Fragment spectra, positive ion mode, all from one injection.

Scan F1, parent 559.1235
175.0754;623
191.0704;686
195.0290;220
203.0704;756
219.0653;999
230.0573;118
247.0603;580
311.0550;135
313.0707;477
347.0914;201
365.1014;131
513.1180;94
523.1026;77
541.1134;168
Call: C30H23O11+; most likely C30H22O11 as [M+H]+. No structure assigned. (p = 0.89). Retention time: 4.4 min.
Assigned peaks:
  541.1134 = C30H21O10+ loss of H2O
  523.1026 = C30H19O9+ loss of 2 H2O
  513.1180 = C29H21O9+ loss of CH2O2
  365.1014 = C21H17O6+
  347.0914 = C21H15O5+
  313.0707 = C17H13O6+
  311.0550 = C17H11O6+
  247.0603 = C13H11O5+
  230.0573 = C13H10O4+•
  219.0653 = C12H11O4+
  203.0704 = C12H11O3+
  195.0290 = C9H7O5+
  191.0704 = C11H11O3+
  175.0754 = C11H11O2+

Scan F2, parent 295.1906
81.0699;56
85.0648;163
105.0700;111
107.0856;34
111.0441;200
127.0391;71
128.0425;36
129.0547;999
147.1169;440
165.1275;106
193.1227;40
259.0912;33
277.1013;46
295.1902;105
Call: Composition C17H27O4+; not identified further. (p = 0.99). Retention time: 4.4 min.
Assigned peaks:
  295.1902 = precursor
  165.1275 = C11H17O+
  147.1169 = C11H15+
  129.0547 = C6H9O3+
  127.0391 = C6H7O3+
  111.0441 = C6H7O2+
  105.0700 = C8H9+
  85.0648 = C5H9O+
  81.0699 = C6H9+

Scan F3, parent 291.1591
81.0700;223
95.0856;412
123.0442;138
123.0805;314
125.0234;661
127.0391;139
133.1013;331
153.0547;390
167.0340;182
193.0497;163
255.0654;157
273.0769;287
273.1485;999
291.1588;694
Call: Composition C17H23O4+; not identified further. (p = 0.99). Retention time: 4.4 min.
Assigned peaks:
  291.1588 = precursor
  273.1485 = C17H21O3+ loss of H2O
  193.0497 = C10H9O4+ loss of C7H14
  167.0340 = C8H7O4+
  153.0547 = C8H9O3+
  133.1013 = C10H13+
  127.0391 = C6H7O3+
  125.0234 = C6H5O3+
  123.0805 = C8H11O+
  123.0442 = C7H7O2+
  95.0856 = C7H11+
  81.0700 = C6H9+

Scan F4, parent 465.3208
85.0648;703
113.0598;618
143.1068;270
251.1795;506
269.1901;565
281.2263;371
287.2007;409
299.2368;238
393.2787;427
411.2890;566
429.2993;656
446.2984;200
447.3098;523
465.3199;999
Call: Composition C27H45O6+; not identified further. (p = 0.99). Retention time: 4.4 min.
Assigned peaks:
  465.3199 = precursor
  447.3098 = C27H43O5+ loss of H2O
  429.2993 = C27H41O4+ loss of 2 H2O
  411.2890 = C27H39O3+ loss of 3 H2O
  393.2787 = C27H37O2+ loss of H8O4
  299.2368 = C21H31O+
  287.2007 = C19H27O2+
  251.1795 = C19H23+
  143.1068 = C8H15O2+
  113.0598 = C6H9O2+
  85.0648 = C5H9O+

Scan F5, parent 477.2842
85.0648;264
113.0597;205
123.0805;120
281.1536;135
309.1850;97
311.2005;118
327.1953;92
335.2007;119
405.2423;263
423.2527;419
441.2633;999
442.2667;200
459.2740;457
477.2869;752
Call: Composition C27H41O7+; not identified further. (p = 1.00). Retention time: 4.5 min.
Assigned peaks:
  477.2869 = precursor
  459.2740 = C27H39O6+ loss of H2O
  441.2633 = C27H37O5+ loss of 2 H2O
  423.2527 = C27H35O4+ loss of 3 H2O
  405.2423 = C27H33O3+ loss of H8O4
  327.1953 = C21H27O3+
  311.2005 = C21H27O2+
  123.0805 = C8H11O+
  113.0597 = C6H9O2+
  85.0648 = C5H9O+

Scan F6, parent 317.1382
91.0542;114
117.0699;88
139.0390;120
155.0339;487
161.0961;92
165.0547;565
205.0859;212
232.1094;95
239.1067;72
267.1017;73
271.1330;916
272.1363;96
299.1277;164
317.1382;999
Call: Composition C18H21O5+; not identified further. (p = 1.00). Retention time: 4.5 min.
Assigned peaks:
  317.1382 = precursor
  299.1277 = C18H19O4+ loss of H2O
  271.1330 = C17H19O3+ loss of CH2O2
  267.1017 = C17H15O3+ loss of CH6O2
  239.1067 = C16H15O2+ loss of C2H6O3
  232.1094 = C14H16O3+•
  205.0859 = C12H13O3+
  165.0547 = C9H9O3+
  161.0961 = C11H13O+
  155.0339 = C7H7O4+
  139.0390 = C7H7O3+
  117.0699 = C9H9+
  91.0542 = C7H7+

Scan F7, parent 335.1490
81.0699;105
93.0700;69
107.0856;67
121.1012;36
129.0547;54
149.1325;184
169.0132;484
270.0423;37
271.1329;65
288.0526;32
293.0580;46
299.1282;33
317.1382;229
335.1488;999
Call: C18H23O6+; most likely C18H22O6 as [M+H]+. No structure assigned. (p = 0.76). Retention time: 4.5 min.
Assigned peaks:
  335.1488 = precursor
  317.1382 = C18H21O5+ loss of H2O
  299.1282 = C18H19O4+ loss of 2 H2O
  271.1329 = C17H19O3+ loss of CH2O2 + H2O
  169.0132 = C7H5O5+
  149.1325 = C11H17+
  129.0547 = C6H9O3+
  121.1012 = C9H13+
  107.0856 = C8H11+
  93.0700 = C7H9+
  81.0699 = C6H9+

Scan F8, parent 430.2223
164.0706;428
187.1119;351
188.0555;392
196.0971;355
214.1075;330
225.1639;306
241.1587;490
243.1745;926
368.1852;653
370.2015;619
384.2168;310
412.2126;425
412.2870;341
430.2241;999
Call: C24H32NO6+; most likely C24H31NO6 as [M+H]+. No structure assigned. (p = 0.97). Retention time: 4.5 min.
Assigned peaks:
  430.2241 = precursor
  412.2126 = C24H30NO5+ loss of H2O
  384.2168 = C23H30NO4+ loss of CH2O2
  370.2015 = C22H28NO4+ loss of C2H4O2
  368.1852 = C22H26NO4+ loss of C2H6O2
  243.1745 = C17H23O+
  241.1587 = C17H21O+
  225.1639 = C17H21+
  214.1075 = C10H16NO4+
  196.0971 = C10H14NO3+
  188.0555 = C7H10NO5+
  187.1119 = C13H15O+
  164.0706 = C9H10NO2+

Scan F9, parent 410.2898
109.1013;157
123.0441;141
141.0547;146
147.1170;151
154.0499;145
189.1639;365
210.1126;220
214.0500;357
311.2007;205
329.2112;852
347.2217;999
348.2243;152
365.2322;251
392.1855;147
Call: Composition C23H40NO5+; not identified further. Likely class: Prenol lipids. (p = 0.98). Retention time: 4.5 min.
Assigned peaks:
  365.2322 = C21H33O5+ loss of C2H7N
  347.2217 = C21H31O4+ loss of C2H9NO
  329.2112 = C21H29O3+ loss of C2H11NO2
  311.2007 = C21H27O2+ loss of C2H13NO3
  210.1126 = C11H16NO3+
  189.1639 = C14H21+
  154.0499 = C7H8NO3+
  147.1170 = C11H15+
  141.0547 = C7H9O3+
  123.0441 = C7H7O2+
  109.1013 = C8H13+

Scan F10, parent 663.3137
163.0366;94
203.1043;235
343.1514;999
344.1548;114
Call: Composition C36H48NaO10+; not identified further. (p = 0.92). Retention time: 4.5 min.
Assigned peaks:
  343.1514 = C18H24NaO5+
  203.1043 = C11H16NaO2+
  163.0366 = C7H8NaO3+

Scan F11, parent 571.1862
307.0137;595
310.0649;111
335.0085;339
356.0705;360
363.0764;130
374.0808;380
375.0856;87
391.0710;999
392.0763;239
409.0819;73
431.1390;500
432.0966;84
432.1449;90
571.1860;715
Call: C25H25F2N8O6+ fits the precursor and fragments; [M+H]+ of C25H24F2N8O6. Structure not assigned. Retention time: 4.5 min.
Assigned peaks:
  571.1860 = precursor
  356.0705 = C15H8F2N7O2+

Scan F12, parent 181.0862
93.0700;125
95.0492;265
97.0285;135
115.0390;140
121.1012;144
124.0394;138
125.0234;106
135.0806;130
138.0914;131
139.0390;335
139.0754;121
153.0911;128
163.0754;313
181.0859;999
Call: Composition C10H13O3+; not identified further. (p = 1.00). Retention time: 4.5 min.
Assigned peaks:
  181.0859 = precursor
  163.0754 = C10H11O2+ loss of H2O
  153.0911 = C9H13O2+ loss of CO
  139.0754 = C8H11O2+ loss of C2H2O
  139.0390 = C7H7O3+ loss of C3H6
  135.0806 = C9H11O+ loss of CH2O2
  125.0234 = C6H5O3+ loss of C4H8
  115.0390 = C5H7O3+ loss of C5H6
  97.0285 = C5H5O2+ loss of C5H8O
  95.0492 = C6H7O+ loss of C4H6O2
  93.0700 = C7H9+ loss of C3H4O3

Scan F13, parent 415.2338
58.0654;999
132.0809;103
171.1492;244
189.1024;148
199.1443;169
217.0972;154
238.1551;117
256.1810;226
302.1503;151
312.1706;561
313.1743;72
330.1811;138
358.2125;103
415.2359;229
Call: Tentoxin, C22H30N4O4, [M+H]+, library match (level 2). SMILES C1(=O)NC(CC(C)C)C(=O)N(C)C(=Cc2ccccc2)C(=O)NCC(=O)N(C)C1C Regioisomers cannot be ruled out by MS2. Belongs to Organic acids and derivatives > Carboxylic acids and derivatives. Retention time: 4.5 min.
Assigned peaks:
  415.2359 = precursor
  358.2125 = C20H28N3O3+ loss of C2H3NO
  330.1811 = C18H24N3O3+ loss of C4H7NO
  312.1706 = C18H22N3O2+
  302.1503 = C16H20N3O3+
  256.1810 = C16H22N3+
  238.1551 = C12H20N3O2+
  217.0972 = C12H13N2O2+
  199.1443 = C10H19N2O2+
  189.1024 = C11H13N2O+
  171.1492 = C9H19N2O+
  132.0809 = C9H10N+
  58.0654 = C3H8N+

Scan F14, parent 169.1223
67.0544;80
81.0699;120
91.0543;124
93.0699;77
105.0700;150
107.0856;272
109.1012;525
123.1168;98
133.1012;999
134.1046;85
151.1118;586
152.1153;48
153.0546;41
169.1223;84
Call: Composition C10H17O2+; not identified further. Likely class: Lactones. (p = 1.00). Retention time: 4.6 min.
Assigned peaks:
  169.1223 = precursor
  151.1118 = C10H15O+ loss of H2O
  133.1012 = C10H13+ loss of 2 H2O
  123.1168 = C9H15+ loss of CH2O2
  109.1012 = C8H13+ loss of C2H4O2
  107.0856 = C8H11+ loss of C2H6O2
  105.0700 = C8H9+ loss of C2H8O2
  93.0699 = C7H9+ loss of C3H8O2
  91.0543 = C7H7+ loss of C3H10O2
  81.0699 = C6H9+ loss of C4H8O2
  67.0544 = C5H7+

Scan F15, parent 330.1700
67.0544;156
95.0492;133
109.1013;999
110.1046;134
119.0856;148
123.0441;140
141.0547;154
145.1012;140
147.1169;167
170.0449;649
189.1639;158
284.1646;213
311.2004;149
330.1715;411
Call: C19H24NO4+; most likely C19H23NO4 as [M+H]+. No structure assigned. (p = 0.91). Retention time: 4.6 min.
Assigned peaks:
  330.1715 = precursor
  284.1646 = C18H22NO2+ loss of CH2O2
  189.1639 = C14H21+
  170.0449 = C7H8NO4+
  147.1169 = C11H15+
  145.1012 = C11H13+
  141.0547 = C7H9O3+
  123.0441 = C7H7O2+
  119.0856 = C9H11+
  109.1013 = C8H13+
  95.0492 = C6H7O+
  67.0544 = C5H7+

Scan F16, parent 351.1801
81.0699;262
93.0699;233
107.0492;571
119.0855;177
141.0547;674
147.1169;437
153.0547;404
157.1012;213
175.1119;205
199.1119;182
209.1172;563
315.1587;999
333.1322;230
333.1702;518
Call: Best ion formula, uncertain: C19H27O6+. (p = 0.58). Retention time: 4.6 min.
Assigned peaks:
  333.1702 = C19H25O5+ loss of H2O
  315.1587 = C19H23O4+ loss of 2 H2O
  209.1172 = C12H17O3+
  199.1119 = C14H15O+
  175.1119 = C12H15O+
  157.1012 = C12H13+
  153.0547 = C8H9O3+
  147.1169 = C11H15+
  141.0547 = C7H9O3+
  119.0855 = C9H11+
  107.0492 = C7H7O+
  93.0699 = C7H9+
  81.0699 = C6H9+

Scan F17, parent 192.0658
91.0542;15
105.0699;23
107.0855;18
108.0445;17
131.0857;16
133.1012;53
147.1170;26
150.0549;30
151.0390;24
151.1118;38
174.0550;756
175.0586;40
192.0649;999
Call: Composition C10H10NO3+; not identified further. (p = 1.00). Retention time: 4.6 min.
Assigned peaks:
  192.0649 = precursor
  174.0550 = C10H8NO2+ loss of H2O
  150.0549 = C8H8NO2+ loss of C2H2O

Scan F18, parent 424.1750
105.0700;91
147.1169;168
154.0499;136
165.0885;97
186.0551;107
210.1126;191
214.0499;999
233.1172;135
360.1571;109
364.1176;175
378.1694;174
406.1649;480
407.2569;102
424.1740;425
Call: C24H26NO6+; most likely C24H25NO6 as [M+H]+. No structure assigned. (p = 0.92). Retention time: 4.6 min.
Structure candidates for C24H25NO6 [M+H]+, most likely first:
  CC1C=CC2CC(C(=O)O)CCC2C1C(=O)C1=C(O)C(=Cc2ccc(O)cc2)NC1=O (in silico), p=0.13
  CC1C=CC2CC(C(=O)O)CCC2C1C(=O)c1c(O)c(-c2ccc(O)cc2)c[nH]c1=O (in silico), p=0.03
  other, p=0.84
Assigned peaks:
  424.1740 = precursor
  406.1649 = C24H24NO5+ loss of H2O
  378.1694 = C23H24NO4+ loss of CH2O2
  364.1176 = C21H18NO5+ loss of C3H8O
  360.1571 = C20H24O6+•
  233.1172 = C14H17O3+
  214.0499 = C12H8NO3+
  210.1126 = C11H16NO3+
  186.0551 = C11H8NO2+
  154.0499 = C7H8NO3+
  147.1169 = C11H15+
  105.0700 = C8H9+

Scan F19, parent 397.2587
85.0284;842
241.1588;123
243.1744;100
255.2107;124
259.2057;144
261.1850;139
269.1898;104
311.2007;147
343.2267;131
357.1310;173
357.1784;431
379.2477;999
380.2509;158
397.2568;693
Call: C22H37O6+; most likely C22H36O6 as [M+H]+. No structure assigned. (p = 0.90). Retention time: 4.6 min.
Assigned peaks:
  397.2568 = precursor
  379.2477 = C22H35O5+ loss of H2O
  343.2267 = C22H31O3+ loss of 3 H2O
  311.2007 = C21H27O2+ loss of CH10O4
  269.1898 = C19H25O+
  261.1850 = C17H25O2+
  259.2057 = C18H27O+
  255.2107 = C19H27+
  85.0284 = C4H5O2+

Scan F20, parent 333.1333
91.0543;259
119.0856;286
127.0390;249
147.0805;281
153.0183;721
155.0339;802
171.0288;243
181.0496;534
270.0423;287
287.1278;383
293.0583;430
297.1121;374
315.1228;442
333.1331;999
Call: Composition C18H21O6+; not identified further. (p = 1.00). Retention time: 4.6 min.
Assigned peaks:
  333.1331 = precursor
  315.1228 = C18H19O5+ loss of H2O
  297.1121 = C18H17O4+ loss of 2 H2O
  287.1278 = C17H19O4+ loss of CH2O2
  181.0496 = C9H9O4+
  171.0288 = C7H7O5+
  155.0339 = C7H7O4+
  153.0183 = C7H5O4+
  147.0805 = C10H11O+
  127.0390 = C6H7O3+
  119.0856 = C9H11+
  91.0543 = C7H7+

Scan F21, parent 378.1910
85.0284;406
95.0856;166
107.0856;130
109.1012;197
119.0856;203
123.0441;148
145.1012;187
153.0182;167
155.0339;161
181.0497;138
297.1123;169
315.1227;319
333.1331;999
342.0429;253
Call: C20H28NO6+; most likely C20H24O6 as [M+NH4]+. No structure assigned. (p = 0.95). Retention time: 4.6 min.
Structure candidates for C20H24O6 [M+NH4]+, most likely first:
  Triptolide, CC(C)C12OC1C1OC13C1(C)CCC4=C(COC4=O)C1CC1OC13C2O, p=0.25
  other, p=0.75
Assigned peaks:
  333.1331 = C18H21O6+ loss of C2H7N
  315.1227 = C18H19O5+ loss of C2H9NO
  297.1123 = C18H17O4+ loss of C2H11NO2
  181.0497 = C9H9O4+
  155.0339 = C7H7O4+
  153.0182 = C7H5O4+
  145.1012 = C11H13+
  123.0441 = C7H7O2+
  119.0856 = C9H11+
  109.1012 = C8H13+
  107.0856 = C8H11+
  95.0856 = C7H11+
  85.0284 = C4H5O2+

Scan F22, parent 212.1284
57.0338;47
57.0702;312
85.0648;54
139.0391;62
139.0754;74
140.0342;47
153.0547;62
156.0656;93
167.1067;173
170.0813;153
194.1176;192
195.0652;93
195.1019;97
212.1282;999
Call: C11H18NO3+; most likely C11H17NO3 as [M+H]+. No structure assigned. (p = 0.86). Retention time: 4.6 min.
Assigned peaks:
  212.1282 = precursor
  195.1019 = C11H15O3+ loss of NH3
  194.1176 = C11H16NO2+ loss of H2O
  170.0813 = C8H12NO3+ loss of C3H6
  167.1067 = C10H15O2+ loss of CH3NO
  156.0656 = C7H10NO3+ loss of C4H8
  153.0547 = C8H9O3+ loss of C3H9N
  140.0342 = C6H6NO3+ loss of C5H12
  139.0754 = C8H11O2+ loss of C3H7NO
  139.0391 = C7H7O3+ loss of C4H11N
  85.0648 = C5H9O+
  57.0702 = C4H9+
  57.0338 = C3H5O+

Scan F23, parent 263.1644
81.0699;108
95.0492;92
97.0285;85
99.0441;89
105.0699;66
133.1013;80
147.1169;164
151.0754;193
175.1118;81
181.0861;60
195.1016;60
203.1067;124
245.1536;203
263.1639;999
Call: C16H23O3+; most likely C16H22O3 as [M+H]+. No structure assigned. (p = 0.87). Retention time: 4.6 min.
Assigned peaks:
  263.1639 = precursor
  245.1536 = C16H21O2+ loss of H2O
  203.1067 = C13H15O2+ loss of C3H8O
  195.1016 = C11H15O3+ loss of C5H8
  181.0861 = C10H13O3+ loss of C6H10
  175.1118 = C12H15O+ loss of C4H8O2
  151.0754 = C9H11O2+
  147.1169 = C11H15+
  133.1013 = C10H13+
  105.0699 = C8H9+
  99.0441 = C5H7O2+
  97.0285 = C5H5O2+
  95.0492 = C6H7O+
  81.0699 = C6H9+

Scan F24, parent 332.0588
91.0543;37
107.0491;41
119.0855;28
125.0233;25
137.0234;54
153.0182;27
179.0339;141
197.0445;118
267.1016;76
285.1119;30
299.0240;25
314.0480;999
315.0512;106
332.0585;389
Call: Best ion formula, uncertain: C16H14NO5S+. (p = 0.51). Retention time: 4.6 min.
Structure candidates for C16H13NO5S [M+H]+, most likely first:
  Altenusinoide B, COc1cc(O)c(C(=O)O)c(-c2cc(O)c3ncsc3c2C)c1, p=0.15
  Altenusinoide A, COc1cc(O)c(C(=O)O)c(-c2c(C)cc(O)c3ncsc23)c1, p=0.10
  other, p=0.75
Assigned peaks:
  332.0585 = precursor
  314.0480 = C16H12NO4S+ loss of H2O
  197.0445 = C9H9O5+
  179.0339 = C9H7O4+
  137.0234 = C7H5O3+
  107.0491 = C7H7O+

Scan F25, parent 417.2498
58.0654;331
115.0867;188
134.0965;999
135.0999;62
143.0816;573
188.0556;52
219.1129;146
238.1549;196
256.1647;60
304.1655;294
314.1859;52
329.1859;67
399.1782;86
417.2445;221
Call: C22H33N4O4+; most likely C22H32N4O4 as [M+H]+. No structure assigned. Likely class: Carboxylic acids and derivatives. (p = 0.99). Retention time: 4.6 min.
Structure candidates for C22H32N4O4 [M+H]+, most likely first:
  CC(C)CC1N=C(O)C(C)N(C)C(=O)CN=C(O)C(Cc2ccccc2)N(C)C1=O, p=0.14
  CC(C)CC1NC(=O)C(Cc2ccccc2)N(C)C(=O)CNC(=O)C(C)N(C)C1=O (in silico), p=0.03
  other, p=0.83
Assigned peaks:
  329.1859 = C19H25N2O3+ loss of C3H8N2O
  314.1859 = C18H24N3O2+
  304.1655 = C16H22N3O3+
  238.1549 = C12H20N3O2+
  219.1129 = C12H15N2O2+
  143.0816 = C6H11N2O2+
  134.0965 = C9H12N+
  115.0867 = C5H11N2O+
  58.0654 = C3H8N+

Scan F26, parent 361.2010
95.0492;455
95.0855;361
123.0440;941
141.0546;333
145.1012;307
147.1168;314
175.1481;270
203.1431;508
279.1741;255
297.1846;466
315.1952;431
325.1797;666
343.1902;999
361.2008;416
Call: Composition C21H29O5+; not identified further. Likely class: Prenol lipids. (p = 1.00). Retention time: 4.6 min.
Assigned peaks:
  361.2008 = precursor
  343.1902 = C21H27O4+ loss of H2O
  325.1797 = C21H25O3+ loss of 2 H2O
  315.1952 = C20H27O3+ loss of CH2O2
  297.1846 = C20H25O2+ loss of CH2O2 + H2O
  279.1741 = C20H23O+ loss of CH6O4
  203.1431 = C14H19O+
  175.1481 = C13H19+
  147.1168 = C11H15+
  145.1012 = C11H13+
  141.0546 = C7H9O3+
  123.0440 = C7H7O2+
  95.0855 = C7H11+
  95.0492 = C6H7O+

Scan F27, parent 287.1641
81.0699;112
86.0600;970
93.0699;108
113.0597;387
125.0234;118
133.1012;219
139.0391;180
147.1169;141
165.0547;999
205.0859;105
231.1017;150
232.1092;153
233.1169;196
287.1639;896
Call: Composition C18H23O3+; not identified further. (p = 0.99). Retention time: 4.6 min.
Structure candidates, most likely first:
  COc1cc(C2C(C)C=CC3CC=CCC32)oc(=O)c1C as [M+H]+ (in silico), p=0.07
  prosolanapyrone II, CC=CC=CCCCCC=Cc1cc(OC)c(CO)c(=O)o1 as [M+H-H2O]+, p=0.05
  other, p=0.88
Assigned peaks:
  287.1639 = precursor
  233.1169 = C14H17O3+ loss of C4H6
  232.1092 = C14H16O3+•
  231.1017 = C14H15O3+ loss of C4H8
  205.0859 = C12H13O3+ loss of C6H10
  165.0547 = C9H9O3+
  147.1169 = C11H15+
  139.0391 = C7H7O3+
  133.1012 = C10H13+
  125.0234 = C6H5O3+
  113.0597 = C6H9O2+
  93.0699 = C7H9+
  81.0699 = C6H9+

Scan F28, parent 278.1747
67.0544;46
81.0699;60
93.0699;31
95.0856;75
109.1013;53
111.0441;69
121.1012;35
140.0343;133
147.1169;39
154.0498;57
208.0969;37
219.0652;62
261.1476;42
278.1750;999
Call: C16H24NO3+; most likely C16H23NO3 as [M+H]+. No structure assigned. (p = 0.95). Retention time: 4.7 min.
Structure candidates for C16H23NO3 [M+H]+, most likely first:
  Cordypyridone B, C=CC1(C)CC(C)CC(C)C1c1c(O)ccn(O)c1=O, p=0.17
  CC1CC(C)C2c3c(ccn(O)c3=O)OC(C)C2(C)C1, p=0.08
  Asperpyridone A, COn1ccc2c(c1=O)C1C(C)CC(C)CC1C(C)O2, p=0.04
  Hypocrellutin A, CC1CC(C)C2c3c(ccn(O)c3=O)OC(C)(C1)C2C, p=0.04
  Methyl pyridoxatin, C=CC1CC(C)CC(C)C1c1c(O)ccn(OC)c1=O, p=0.03
  other, p=0.64
Assigned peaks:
  278.1750 = precursor
  208.0969 = C11H14NO3+ loss of C5H10
  154.0498 = C7H8NO3+
  147.1169 = C11H15+
  140.0343 = C6H6NO3+
  121.1012 = C9H13+
  111.0441 = C6H7O2+
  109.1013 = C8H13+
  95.0856 = C7H11+
  93.0699 = C7H9+
  81.0699 = C6H9+
  67.0544 = C5H7+

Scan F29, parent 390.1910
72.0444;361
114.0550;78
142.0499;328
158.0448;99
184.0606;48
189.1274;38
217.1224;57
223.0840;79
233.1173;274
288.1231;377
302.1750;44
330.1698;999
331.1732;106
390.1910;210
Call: C21H28NO6+; most likely C21H27NO6 as [M+H]+. No structure assigned. (p = 0.92). Retention time: 4.7 min.
Assigned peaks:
  390.1910 = precursor
  330.1698 = C19H24NO4+ loss of C2H4O2
  302.1750 = C18H24NO3+ loss of C3H4O3
  288.1231 = C16H18NO4+
  233.1173 = C14H17O3+
  217.1224 = C14H17O2+
  184.0606 = C8H10NO4+
  158.0448 = C6H8NO4+
  142.0499 = C6H8NO3+
  114.0550 = C5H8NO2+
  72.0444 = C3H6NO+

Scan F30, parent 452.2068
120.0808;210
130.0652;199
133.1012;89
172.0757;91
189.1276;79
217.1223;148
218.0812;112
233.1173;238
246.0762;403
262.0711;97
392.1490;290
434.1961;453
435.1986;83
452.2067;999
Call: Composition C26H30NO6+; not identified further. (p = 0.97). Retention time: 4.7 min.
Assigned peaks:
  452.2067 = precursor
  434.1961 = C26H28NO5+ loss of H2O
  392.1490 = C23H22NO5+ loss of C3H8O
  262.0711 = C13H12NO5+
  246.0762 = C13H12NO4+
  233.1173 = C14H17O3+
  218.0812 = C12H12NO3+
  217.1223 = C14H17O2+
  189.1276 = C13H17O+
  172.0757 = C11H10NO+
  133.1012 = C10H13+
  130.0652 = C9H8N+
  120.0808 = C8H10N+

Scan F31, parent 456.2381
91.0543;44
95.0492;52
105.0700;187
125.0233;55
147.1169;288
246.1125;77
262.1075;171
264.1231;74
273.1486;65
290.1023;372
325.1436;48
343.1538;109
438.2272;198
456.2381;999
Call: Composition C26H34NO6+; not identified further. (p = 0.97). Retention time: 4.7 min.
Assigned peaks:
  456.2381 = precursor
  438.2272 = C26H32NO5+ loss of H2O
  343.1538 = C20H23O5+
  325.1436 = C20H21O4+
  290.1023 = C15H16NO5+
  273.1486 = C17H21O3+
  264.1231 = C14H18NO4+
  262.1075 = C14H16NO4+
  246.1125 = C14H16NO3+
  147.1169 = C11H15+
  125.0233 = C6H5O3+
  105.0700 = C8H9+
  95.0492 = C6H7O+
  91.0543 = C7H7+

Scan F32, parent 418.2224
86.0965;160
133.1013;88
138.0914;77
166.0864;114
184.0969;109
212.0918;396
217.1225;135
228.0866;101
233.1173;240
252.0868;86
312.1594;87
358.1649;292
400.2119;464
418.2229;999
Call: Composition C23H32NO6+; not identified further. (p = 1.00). Retention time: 4.7 min.
Assigned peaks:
  418.2229 = precursor
  400.2119 = C23H30NO5+ loss of H2O
  358.1649 = C20H24NO5+ loss of C3H8O
  312.1594 = C19H22NO3+
  252.0868 = C12H14NO5+
  233.1173 = C14H17O3+
  228.0866 = C10H14NO5+
  217.1225 = C14H17O2+
  212.0918 = C10H14NO4+
  184.0969 = C9H14NO3+
  166.0864 = C9H12NO2+
  138.0914 = C8H12NO+
  133.1013 = C10H13+
  86.0965 = C5H12N+

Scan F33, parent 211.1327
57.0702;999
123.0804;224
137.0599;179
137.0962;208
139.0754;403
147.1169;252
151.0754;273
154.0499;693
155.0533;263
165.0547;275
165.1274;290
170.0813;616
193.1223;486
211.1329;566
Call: Composition C12H19O3+; not identified further. (p = 1.00). Retention time: 4.7 min.
Assigned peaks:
  211.1329 = precursor
  193.1223 = C12H17O2+ loss of H2O
  165.1274 = C11H17O+ loss of CH2O2
  151.0754 = C9H11O2+ loss of C3H8O
  147.1169 = C11H15+ loss of CH2O2 + H2O
  139.0754 = C8H11O2+ loss of C4H8O
  137.0962 = C9H13O+ loss of C3H6O2
  137.0599 = C8H9O2+ loss of C4H10O
  123.0804 = C8H11O+ loss of C4H8O2
  57.0702 = C4H9+

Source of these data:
Sample origin: Alternaria
Acquired on: Q Exactive
Preparation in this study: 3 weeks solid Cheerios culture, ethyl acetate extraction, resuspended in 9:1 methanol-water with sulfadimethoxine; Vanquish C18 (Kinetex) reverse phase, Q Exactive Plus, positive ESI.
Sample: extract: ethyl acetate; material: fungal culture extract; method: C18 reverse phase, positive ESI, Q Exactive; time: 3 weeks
Dataset: Chemical and Genetic Fungal Diversity
Keywords: LCMS, ALTERNARIA
